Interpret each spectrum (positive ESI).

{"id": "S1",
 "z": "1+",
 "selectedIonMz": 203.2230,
 "data": [[54.9499, 0.021], [58.0653, 0.112, "C3H8N+"], [72.0812, 0.060, "C4H10N+"], [84.0812, 0.497, "C5H10N+"], [112.1126, 1.000], [122.0135, 0.024], [129.1392, 0.545, "C7H17N2+ (*CCCCNCCCN)"], [203.2237, 0.072, "C10H27N4+ precursor"]]}
Annotation: [M+H]+ of Spermine (C10H26N4); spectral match. C(CN)CNCCCCNCCCN. RT = 402 s CE 35.

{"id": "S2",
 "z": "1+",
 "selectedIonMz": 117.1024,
 "data": [[52.0379, 0.022], [58.0655, 0.167, "C3H8N+ (C2H5NO lost)"], [59.0495, 0.030], [72.0448, 0.238, "C3H6NO+ (C2H7N lost)"], [72.0810, 0.091, "C4H10N+ (CH3NO lost)"], [100.0762, 1.000, "C5H10NO+ (NH3 lost)"], [117.1027, 0.029, "C5H13N2O+ precursor"]]}
Annotation: Likely formula C5H12N2O ([M+H]+, ion C5H13N2O+). RT = 408 s CE 35.
Ranked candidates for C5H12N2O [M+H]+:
N-monoacetylalkane-alpha,omega-diamine, CC(=O)NCCCN 0.36
N-(3-aminopropyl)-N-methylformamide, CN(C=O)CCCN 0.07
something else 0.57

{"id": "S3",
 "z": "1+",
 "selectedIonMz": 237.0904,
 "data": [[56.0498, 1.000, "C3H6N+"], [102.0554, 0.247, "C4H8NO2+"], [136.0430, 0.123, "C4H10NO2S+"], [169.1973, 0.090], [187.1487, 0.098], [237.0911, 0.278, "C8H17N2O4S+ precursor"]]}
Annotation: Likely formula C8H16N2O4S ([M+H]+, ion C8H17N2O4S+). RT = 413 s CE 35.
Ranked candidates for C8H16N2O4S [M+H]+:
homolanthionine, NC(CCSCCC(N)C(=O)O)C(=O)O 0.46
something else 0.54

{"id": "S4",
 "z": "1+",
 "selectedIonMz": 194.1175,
 "data": [[52.9380, 0.083], [58.0654, 0.244, "C3H8N+"], [59.0493, 0.261, "C3H7O+"], [107.0494, 0.334, "C7H7O+ (C4H9NO lost)"], [116.1221, 0.079], [135.0445, 1.000, "C8H7O2+ (C3H9N lost)"], [194.1181, 0.634, "C11H16NO2+ precursor"]]}
Annotation: Likely formula C11H16NO2 ([M]+, ion C11H16NO2+). RT = 416 s CE 35.
Ranked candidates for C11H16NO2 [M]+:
(4-carboxyphenyl)methyl-trimethylazanium, C[N+](C)(C)Cc1ccc(C(=O)O)cc1 0.56
(3-carboxyphenyl)methyl-trimethylazanium, C[N+](C)(C)Cc1cccc(C(=O)O)c1 0.06
something else 0.38

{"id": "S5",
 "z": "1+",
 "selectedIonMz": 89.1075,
 "data": [[72.0812, 1.000, "C4H10N+ (NH3 lost)"]]}
Annotation: Likely formula C4H12N2 ([M+H]+, ion C4H13N2+). RT = 418 s CE 35.
Ranked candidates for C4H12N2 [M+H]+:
Putrescine, NCCCCN 0.08
1,1-Dimethylethylenediamine, CN(C)CCN 0.06
N-Ethylethylenediamine, CCNCCN 0.05
3-aminopropyl(methanidyl)azanium, [CH2-][NH2+]CCCN 0.04
something else 0.77

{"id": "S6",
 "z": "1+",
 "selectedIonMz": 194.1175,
 "data": [[58.0653, 0.418, "C3H8N+"], [58.0670, 0.137], [59.0494, 0.590, "C3H7O+"], [62.9366, 0.154], [85.9899, 0.149], [107.0496, 0.746, "C7H7O+ (C4H9NO lost)"], [123.9670, 0.176], [135.0445, 0.986, "C8H7O2+ (C3H9N lost)"], [194.1183, 1.000, "C11H16NO2+ precursor"]]}
Annotation: Composition C11H16NO2+; not identified further. RT = 501 s CE 35.
Ranked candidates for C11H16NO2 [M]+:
(4-carboxyphenyl)methyl-trimethylazanium, C[N+](C)(C)Cc1ccc(C(=O)O)cc1 0.33
something else 0.67

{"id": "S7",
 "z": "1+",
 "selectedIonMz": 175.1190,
 "data": [[60.0559, 0.263], [70.0655, 1.000, "C4H8N+"], [116.0708, 0.164, "C5H10NO2+ (*CCCC(N)C(=O)O)"], [130.0980, 0.083, "C5H12N3O+ (CH3NO lost)"], [158.0933, 0.060, "C6H12N3O2+ (NH3 lost)"], [175.1192, 0.245, "C6H15N4O2+ precursor"]]}
Annotation: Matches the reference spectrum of Arginine. Formula C6H14N4O2, ion [M+H]+, structure NC(CCCNC(=N)N)C(=O)O. RT = 517 s CE 35.

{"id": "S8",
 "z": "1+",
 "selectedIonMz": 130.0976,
 "data": [[57.0701, 0.047, "C4H9+ (CH3N3O lost)"], [61.0700, 0.044], [70.0655, 1.000, "C4H8N+ (CH4N2O lost)"], [71.9097, 0.041], [79.0296, 0.043], [84.0811, 0.071], [85.8937, 0.045], [97.8865, 0.044], [105.9316, 0.040], [112.0873, 0.102, "C5H10N3+ (H2O lost)"]]}
Annotation: Composition C5H12N3O+; not identified further. May be an in-source fragment. RT = 521 s CE 35.

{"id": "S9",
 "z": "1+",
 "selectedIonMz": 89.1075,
 "data": [[72.0812, 1.000, "C4H10N+ (NH3 lost)"]]}
Annotation: [M+H]+ of C4H12N2: Putrescine, NCCCCN. RT = 527 s CE 35.
Ranked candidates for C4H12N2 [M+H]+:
Putrescine, NCCCCN 0.91
something else 0.09

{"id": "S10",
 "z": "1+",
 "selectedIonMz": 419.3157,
 "data": [[57.0701, 0.267, "C4H9+"], [59.0192, 0.072], [71.0859, 0.524, "C5H11+"], [76.0349, 0.087], [85.1015, 0.426, "C6H13+"], [94.9300, 0.075], [112.8959, 0.303], [149.0239, 1.000, "C8H5O3+"], [176.8757, 0.124], [238.2922, 0.081], [252.7509, 0.074], [377.4313, 0.077], [387.8717, 0.089]]}
Annotation: Likely formula C26H42O4 ([M+H]+, ion C26H43O4+). RT = 566 s CE 35.
Ranked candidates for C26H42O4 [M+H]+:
Diisononyl phthalate, CC(C)CCCCCCOC(=O)c1ccccc1C(=O)OCCCCCCC(C)C 0.30
Bis(3,5,5-trimethylhexyl) phthalate, CC(CCOC(=O)c1ccccc1C(=O)OCCC(C)CC(C)(C)C)CC(C)(C)C 0.06
Dinonyl phthalate, CCCCCCCCCOC(=O)c1ccccc1C(=O)OCCCCCCCCC 0.04
Octyl decyl phthalate, CCCCCCCCCCOC(=O)c1ccccc1C(=O)OCCCCCCCC 0.03
something else 0.57

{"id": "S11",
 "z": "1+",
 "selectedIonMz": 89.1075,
 "data": [[72.0812, 1.000, "C4H10N+ (NH3 lost)"], [78.9367, 0.021]]}
Annotation: Likely formula C4H12N2 ([M+H]+, ion C4H13N2+). RT = 601 s CE 35.
Ranked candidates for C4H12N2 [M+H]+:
Putrescine, NCCCCN 0.38
1,1-Dimethylethylenediamine, CN(C)CCN 0.05
something else 0.57

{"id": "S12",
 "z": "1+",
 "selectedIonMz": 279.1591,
 "data": [[57.0702, 0.218, "C4H9+"], [58.0734, 0.023], [59.0495, 0.349, "C3H7O+"], [60.0527, 0.041], [71.0859, 0.131, "C5H11+"], [72.0890, 0.026], [85.1014, 0.075, "C6H13+"], [103.0758, 0.217, "C5H11O2+"], [104.0790, 0.040], [121.0287, 0.030], [121.0864, 0.039], [149.0238, 1.000, "C8H5O3+"], [201.0471, 0.066], [219.0575, 0.142]]}
Annotation: Composition C16H23O4+; not identified further. Likely class: Benzene and substituted derivatives. RT = 608 s CE 35.
Ranked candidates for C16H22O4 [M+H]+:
Octyl hydrogen phthalate, CCCCCCCCOC(=O)c1ccccc1C(=O)O 0.16
Diisobutyl phthalate, CC(C)COC(=O)c1ccccc1C(=O)OCC(C)C 0.07
Dibutyl phthalate, CCCCOC(=O)c1ccccc1C(=O)OCCCC 0.05
something else 0.72

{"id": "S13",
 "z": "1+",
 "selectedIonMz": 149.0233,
 "data": [[65.0387, 1.000, "C5H5+ (C3O3 lost)"], [81.9182, 0.365], [121.0290, 0.330, "C7H5O2+ (CO lost)"], [149.0236, 0.806, "C8H5O3+ precursor"]]}
Annotation: Composition C8H5O3+; not identified further. RT = 619 s CE 35.

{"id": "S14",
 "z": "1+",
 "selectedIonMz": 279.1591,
 "data": [[57.0702, 0.194, "C4H9+"], [58.0734, 0.021], [59.0495, 0.329, "C3H7O+"], [60.0527, 0.040], [71.0859, 0.092, "C5H11+"], [72.0892, 0.036], [85.1016, 0.092, "C6H13+"], [103.0758, 0.240, "C5H11O2+"], [104.0789, 0.047], [121.0287, 0.063, "C7H5O2+"], [121.0861, 0.053, "C5H13O3+"], [149.0238, 1.000, "C8H5O3+"], [173.0516, 0.029], [201.0472, 0.057], [219.0575, 0.115], [248.0494, 0.021]]}
Annotation: Composition C16H23O4+; not identified further. Likely class: Benzene and substituted derivatives. RT = 640 s CE 35.
Ranked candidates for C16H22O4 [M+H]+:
Dibutyl phthalate, CCCCOC(=O)c1ccccc1C(=O)OCCCC 0.23
Diisobutyl phthalate, CC(C)COC(=O)c1ccccc1C(=O)OCC(C)C 0.07
Octyl hydrogen phthalate, CCCCCCCCOC(=O)c1ccccc1C(=O)O 0.07
something else 0.63

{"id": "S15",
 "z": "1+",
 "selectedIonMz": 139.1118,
 "data": [[61.9187, 0.120], [69.0339, 1.000, "C4H5O+ (C5H10 lost)"], [94.9299, 0.184], [121.0402, 0.155], [137.0746, 0.145], [139.1126, 0.700, "C9H15O+ precursor"]]}
Annotation: Composition C9H15O+; not identified further. RT = 691 s CE 35.

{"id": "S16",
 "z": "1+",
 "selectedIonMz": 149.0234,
 "data": [[57.9892, 0.208], [64.9707, 0.215], [65.0388, 1.000, "C5H5+ (C3O3 lost)"], [121.0288, 0.375, "C7H5O2+ (CO lost)"], [149.0237, 0.794, "C8H5O3+ precursor"]]}
Annotation: Composition C8H5O3+; not identified further. RT = 714 s CE 35.

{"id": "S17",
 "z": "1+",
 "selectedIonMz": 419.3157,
 "data": [[57.0701, 0.320, "C4H9+"], [71.0859, 0.804, "C5H11+"], [85.1014, 0.232, "C6H13+"], [112.8958, 0.244], [149.0239, 1.000, "C8H5O3+"], [149.9668, 0.098], [149.9749, 0.109], [149.9914, 0.113], [156.8248, 0.067], [167.0339, 0.096, "C8H7O4+"], [193.1952, 0.081, "C14H25+"], [210.0732, 0.065], [264.0173, 0.075], [273.7023, 0.067], [303.2176, 0.083]]}
Annotation: Likely formula C26H42O4 ([M+H]+, ion C26H43O4+). RT = 775 s CE 35.
Ranked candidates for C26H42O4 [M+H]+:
Diisononyl phthalate, CC(C)CCCCCCOC(=O)c1ccccc1C(=O)OCCCCCCC(C)C 0.30
Bis(3,5,5-trimethylhexyl) phthalate, CC(CCOC(=O)c1ccccc1C(=O)OCCC(C)CC(C)(C)C)CC(C)(C)C 0.06
Dinonyl phthalate, CCCCCCCCCOC(=O)c1ccccc1C(=O)OCCCCCCCCC 0.04
Octyl decyl phthalate, CCCCCCCCCCOC(=O)c1ccccc1C(=O)OCCCCCCCC 0.03
something else 0.57

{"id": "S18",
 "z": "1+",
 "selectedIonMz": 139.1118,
 "data": [[62.9762, 0.099], [69.0339, 1.000, "C4H5O+ (C5H10 lost)"], [94.9300, 0.105], [99.8941, 0.108], [117.1257, 0.092], [139.1124, 0.799, "C9H15O+ precursor"]]}
Annotation: Composition C9H15O+; not identified further. RT = 814 s CE 35.
Ranked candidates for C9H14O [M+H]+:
Isophorone, CC1=CC(=O)CC(C)(C)C1 0.34
something else 0.66

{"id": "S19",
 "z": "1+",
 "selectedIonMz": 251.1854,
 "data": [[57.0337, 0.157, "C3H5O+"], [57.0807, 0.048], [59.0495, 1.000, "C3H7O+"], [80.9571, 0.048], [94.9299, 0.085], [106.0464, 0.049], [153.1501, 0.048], [176.8760, 0.159], [246.7791, 0.050]]}
Annotation: Composition C12H27O5+; not identified further. Another ion of the same compound would help confirm this. RT = 850 s CE 35.

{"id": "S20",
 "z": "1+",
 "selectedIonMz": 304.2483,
 "data": [[55.0545, 0.058, "C4H7+"], [68.9630, 0.030], [69.0703, 0.691, "C5H9+"], [77.8992, 0.032], [108.8466, 0.031], [111.1173, 1.000, "C8H15+"], [112.8961, 0.070], [114.8935, 0.036], [199.1700, 0.113, "C12H23O2+"], [283.2190, 0.034]]}
Annotation: [M+NH4]+ of C16H30O4: 2,2,4-Trimethyl-1,3-pentadienol diisobutyrate, CC(C)C(=O)OCC(C)(C)C(OC(=O)C(C)C)C(C)C. RT = 945 s CE 35.
Ranked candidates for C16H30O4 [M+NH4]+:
2,2,4-Trimethyl-1,3-pentadienol diisobutyrate, CC(C)C(=O)OCC(C)(C)C(OC(=O)C(C)C)C(C)C 0.91
something else 0.09

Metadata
Organism or sample type: Vibrio cholerae
MS platform: Thermo Fusion Orbitrap
Sample: method: hilic pos; strain: N16961 background; material: bacterial cells
Title: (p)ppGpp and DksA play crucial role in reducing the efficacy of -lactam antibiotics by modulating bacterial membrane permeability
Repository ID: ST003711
